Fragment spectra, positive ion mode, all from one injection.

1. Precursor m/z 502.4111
467.3733	100	C28H51O5+ loss of H2O + NH3
313.2732	88	C19H37O3+
229.1437	65	C12H21O4+
173.1171	26	C9H17O3+
155.1068	13	C9H15O2+
109.1013	87	C8H13+
95.0857	21	C7H11+
85.1013	10	C6H13+
83.0858	12	C6H11+
81.0701	12	C6H9+
Best ion formula, uncertain: C28H56NO6+. Elutes at 5.9 min.

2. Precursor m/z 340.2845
340.2851	85	precursor
322.2764	10
226.1806	100	C13H24NO2+
208.1696	33	C13H22NO+
168.1753	5	C11H22N+
140.1433	89	C9H18N+
109.1011	5	C8H13+
107.0849	5	C8H11+
95.0852	7	C7H11+
81.0701	32	C6H9+
Composition C20H38NO3+; not identified further. Elutes at 5.8 min.

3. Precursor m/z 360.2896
360.2888	12	precursor
343.2638	7	C23H35O2+ loss of NH3
342.2806	10	C23H36NO+ loss of H2O
302.2500	9
163.0756	13	C10H11O2+
159.1176	7	C12H15+
155.9126	7
110.0601	8	C6H8NO+
107.0857	7	C8H11+
95.0492	100	C6H7O+
Composition C23H38NO2+; not identified further. Elutes at 5.6 min.

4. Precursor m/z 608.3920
590.3817	8	C30H57NO8P+ loss of H2O
467.3731	100	C28H51O5+
198.1488	5	C11H20NO2+
173.1171	10	C9H17O3+
155.1067	5	C9H15O2+
109.1012	35	C8H13+
95.0855	11	C7H11+
85.1014	5	C6H13+
83.0857	5	C6H11+
81.0701	9	C6H9+
Composition C30H59NO9P+; not identified further. Elutes at 5.5 min.

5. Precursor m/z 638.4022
497.3834	100	C29H53O6+
311.2942	9	C20H39O2+
283.2653	11
203.1281	19	C10H19O4+
153.0910	5	C9H13O2+
135.0807	4	C9H11O+
125.0958	28	C8H13O+
107.0863	5	C8H11+
97.1016	16	C7H13+
95.0858	10	C7H11+
Composition C31H61NO10P+; not identified further. Elutes at 5.6 min.

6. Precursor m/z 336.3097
319.3014	60
301.2889	41
151.0969	42	C6H15O4+
121.1013	38	C9H13+
109.1012	63	C8H13+
97.1011	46	C7H13+
95.0855	100	C7H11+
89.0598	71
83.0857	54	C6H11+
81.0701	100	C6H9+
Composition C18H42NO4+; not identified further. Elutes at 5.5 min.

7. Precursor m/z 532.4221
497.3836	57	C29H53O6+ loss of H2O + NH3
313.2737	100	C19H37O3+
259.1541	62	C13H23O5+
227.1282	19	C12H19O4+
203.1274	28	C10H19O4+
189.1127	16	C9H17O4+
125.0962	50	C8H13O+
107.0858	12	C8H11+
97.1013	28	C7H13+
95.0857	13	C7H11+
Ion C29H58NO7+, likely [M+NH4]+ of C29H54O7; structure open. Class: Glycerolipids. Elutes at 6.0 min.
Ranked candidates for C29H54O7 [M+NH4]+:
- 5% CCCCCCCCCCCCCCCC(=O)OCC(CO)OC(=O)CCCCCCCC(=O)OC (in silico)
- 5% CCCCCCCCCCCCCCCC(=O)OC(CO)COC(=O)CCCCCCCC(=O)OC (in silico)
- 90% none of these

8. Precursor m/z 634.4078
616.4002	5	C32H59NO8P+ loss of H2O
519.4446	7
493.3889	100	C30H53O5+
147.1171	5	C11H15+
121.1013	7	C9H13+
97.1012	5	C7H13+
95.0855	29	C7H11+
93.0698	4	C7H9+
83.0856	6	C6H11+
81.0701	25	C6H9+
Composition C32H61NO9P+; not identified further. Elutes at 5.5 min.

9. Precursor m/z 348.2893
348.2891	12	precursor
266.2473	5	C17H32NO+ loss of C5H6O
254.2474	2
110.0601	25	C6H8NO+
95.0856	3
95.0492	100	C6H7O+
83.0493	11	C5H7O+
82.0653	9	C5H8N+
Composition C22H38NO2+; not identified further. Elutes at 5.6 min.

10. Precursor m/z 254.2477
254.2478	77	precursor
212.2374	100	C14H30N+ loss of C2H2O
195.1128	5
111.1167	9	C8H15+
97.1013	17	C7H13+
83.0858	20	C6H11+
Composition C16H32NO+; not identified further. Elutes at 5.4 min.
Ranked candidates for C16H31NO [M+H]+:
- 15% N-[(Z)-tetradec-9-enyl]acetamide, CCCCC=CCCCCCCCCNC(C)=O
- 85% none of these

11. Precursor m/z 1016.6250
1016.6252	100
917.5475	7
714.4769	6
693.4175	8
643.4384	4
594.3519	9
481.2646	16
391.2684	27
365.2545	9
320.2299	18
Ion C50H87N7NaO13+, likely [M+Na]+ of C50H87N7O13; structure open. Elutes at 5.6 min.
Ranked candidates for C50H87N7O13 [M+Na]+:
- 43% CC(C)CCCCCCCC1CC(=O)NC(CCC(=O)O)C(=O)NC(CC(C)C)C(=O)NC(CC(C)C)C(=O)NC(C(C)C)C(=O)NC(CC(=O)O)C(=O)NC(CC(C)C)C(=O)NC(C(C)C)C(=O)O1
- 6% CCC(C)CCCCCCC1CC(=O)NC(CCC(=O)O)C(=O)NC(CC(C)C)C(=O)NC(CC(C)C)C(=O)NC(C(C)C)C(=O)NC(CC(=O)O)C(=O)NC(CC(C)C)C(=O)NC(C(C)C)C(=O)O1
- 51% none of these

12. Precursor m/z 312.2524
312.2535	36	precursor
198.1487	100	C11H20NO2+
180.1379	19	C11H18NO+
162.1282	7	C11H16N+
140.1433	87	C9H18N+
123.1172	8	C9H15+
95.0856	5	C7H11+
84.0445	13	C4H6NO+
82.0655	3
81.0700	26	C6H9+
Best ion formula, uncertain: C18H34NO3+. Elutes at 5.6 min.

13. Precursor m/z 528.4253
493.3885	100	C30H53O5+ loss of H2O + NH3
311.2578	93	C19H35O3+
257.1743	85	C14H25O4+
147.1175	8	C11H15+
123.1170	6	C9H15+
121.1015	8	C9H13+
109.1015	12	C8H13+
95.0854	35	C7H11+
85.0652	8	C5H9O+
81.0699	37	C6H9+
Composition C30H58NO6+; not identified further. Elutes at 5.9 min.

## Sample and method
Organisms in the study include: Pseudomonas, Bacillus
Instrument: Q Exactive
Medium: LB
Time: 96 hours
Study: Pseud Bac timecourse
